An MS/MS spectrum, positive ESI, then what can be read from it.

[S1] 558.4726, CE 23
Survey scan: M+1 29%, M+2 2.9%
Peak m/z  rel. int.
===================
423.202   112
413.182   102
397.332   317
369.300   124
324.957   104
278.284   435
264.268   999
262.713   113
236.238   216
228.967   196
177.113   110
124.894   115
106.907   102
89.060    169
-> Ion formula C32H64NO6+; adduct and structure open. RT = 502 s.
Peak formulas, by exact mass: m/z 236.238 C16H30N+ | m/z 264.268 C18H34N+ | m/z 278.284 C19H36N+ | m/z 369.300 C22H41O4+ (loss of C10H23NO2) | m/z 397.332 C24H45O4+ (loss of C8H19NO2)

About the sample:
Sample origin: Homo sapiens
MS platform: Thermo Orbitrap Exploris 240
Preparation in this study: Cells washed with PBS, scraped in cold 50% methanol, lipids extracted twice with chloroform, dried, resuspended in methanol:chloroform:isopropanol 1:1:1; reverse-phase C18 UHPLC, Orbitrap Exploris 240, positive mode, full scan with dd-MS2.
Treatment: HCMV infection (TB40/E-GFP)
Time: 24 hours post infection
Strain: HFF-hTERT fibroblasts
Material: cultured fibroblast cells
Title: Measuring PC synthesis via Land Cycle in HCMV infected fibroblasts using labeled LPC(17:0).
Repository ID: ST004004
